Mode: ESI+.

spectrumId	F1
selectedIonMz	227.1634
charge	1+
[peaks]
[55.0172, 999] <C3H3O+ loss of C10H20O2>,
[55.0535, 117] <C4H7+ loss of C9H16O3>,
[56.0584, 42],
[57.0353, 146],
[68.0254, 74],
[73.0282, 101] <C3H5O2+ loss of C10H18O>,
[74.0321, 95]
Call: C13H23O3+; most likely C13H22O3 as [M+H]+. No structure assigned. Retention 2.2 min.
Ranked candidates for C13H22O3 [M+H]+: 0.12 8-ethenoxyoctyl prop-2-enoate, C=COCCCCCCCCOC(=O)C=C; 0.88 none of these

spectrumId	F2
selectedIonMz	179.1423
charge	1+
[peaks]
[51.0226, 999] <C4H3+ loss of C8H16O>,
[52.0250, 113],
[53.0407, 168],
[55.0182, 74] <C3H3O+ loss of C9H16>,
[55.0529, 213] <C4H7+ loss of C8H12O>,
[65.0393, 434] <C5H5+ loss of C7H14O>,
[67.0504, 100],
[67.9044, 80],
[77.0378, 687] <C6H5+ loss of C6H14O>,
[78.0428, 215],
[89.0380, 54] <C7H5+ loss of C5H14O>,
[91.0497, 223]
Call: C12H19O+; most likely C12H18O as [M+H]+. No structure assigned. Retention 2.5 min.
Ranked candidates for C12H18O [M+H]+: 0.21 Propofol, CC(C)c1cccc(C(C)C)c1O; 0.79 none of these

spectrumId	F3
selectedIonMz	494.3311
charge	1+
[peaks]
[55.0165, 229] <C3H3O+>,
[55.0534, 834] <C4H7+>,
[56.0575, 79],
[57.0328, 387] <C3H5O+>,
[57.0691, 78] <C4H9+>,
[59.0490, 103] <C3H7O+>,
[67.0531, 57] <C5H7+>,
[69.0694, 879] <C5H9+>,
[71.0125, 58] <C3H3O2+>,
[71.0483, 999] <C4H7O+>,
[72.0509, 56],
[73.0272, 41] <C3H5O2+>,
[79.0526, 101] <C6H7+>,
[81.0691, 172] <C6H9+>,
[83.0839, 326] <C6H11+>,
[85.0284, 285] <C4H5O2+>,
[93.0695, 43] <C7H9+>,
[95.0837, 70] <C7H11+>,
[97.0991, 239],
[107.0838, 53] <C8H11+>,
[151.0755, 35],
[362.1448, 37]
Call: C24H48NO9+; most likely C24H44O9 as [M+NH4]+. No structure assigned. Retention 2.2 min.

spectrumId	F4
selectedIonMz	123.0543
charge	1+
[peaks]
[50.0139, 999],
[51.0222, 898] <C4H3+ loss of C2H4N2O>,
[51.9382, 152],
[52.0185, 563] <C3H2N+ loss of C3H5NO>,
[52.0297, 609],
[53.0235, 408],
[53.0404, 130],
[54.0422, 160],
[55.9371, 392],
[80.0484, 105] <C5H6N+ loss of HNCO>,
[94.0241, 113]
Call: C6H7N2O+; most likely C6H6N2O as [M+H]+. No structure assigned. Class: Pyridines and derivatives. Retention 0.5 min.
Ranked candidates: 0.37 Nicotinamide, NC(=O)c1cccnc1 as [M+H]+; 0.05 pyridin-1-ium-1-carboxamide, NC(=O)[n+]1ccccc1 as [M+H]+; 0.05 [O-][NH+]=Cc1ccccn1 as [M+H]+; 0.04 Isonicotinamide, NC(=O)c1ccncc1 as [M+H]+; 0.03 2-phenyl-1-oxa-2-azonia-3-azanidacyclopropane, c1ccc([NH+]2[N-]O2)cc1 as [M+H]+; 0.46 none of these

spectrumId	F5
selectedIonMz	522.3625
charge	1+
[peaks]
[55.0184, 194] <C3H3O+>,
[55.0542, 626] <C4H7+>,
[57.0337, 576] <C3H5O+>,
[57.0702, 244] <C4H9+>,
[69.0705, 999] <C5H9+>,
[70.0736, 122],
[71.0127, 102] <C3H3O2+>,
[71.0493, 902] <C4H7O+>,
[71.0864, 103] <C5H11+>,
[73.0248, 179],
[73.0600, 96],
[79.0532, 126] <C6H7+>,
[81.0695, 92] <C6H9+>,
[83.0851, 229] <C6H11+>,
[85.0292, 281] <C4H5O2+>,
[93.0692, 231] <C7H9+>,
[94.0680, 95],
[95.0849, 137] <C7H11+>,
[97.0646, 213] <C6H9O+>,
[107.0848, 162] <C8H11+>,
[111.0402, 123],
[112.0428, 92]
Call: C26H52NO9+; most likely C26H48O9 as [M+NH4]+. No structure assigned. Class: Fatty Acyls. Retention 2.4 min.
Ranked candidates for C26H48O9 [M+NH4]+: 0.30 Rha-C10-C10, CCCCCCCC(CC(=O)O)OC(=O)CC(CCCCCCC)OC1OC(C)C(O)C(O)C1O; 0.70 none of these

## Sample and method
Organism or sample type: Antarctic bacteria
Acquired on: Agilent QTOF
Sample: medium: CGA
Data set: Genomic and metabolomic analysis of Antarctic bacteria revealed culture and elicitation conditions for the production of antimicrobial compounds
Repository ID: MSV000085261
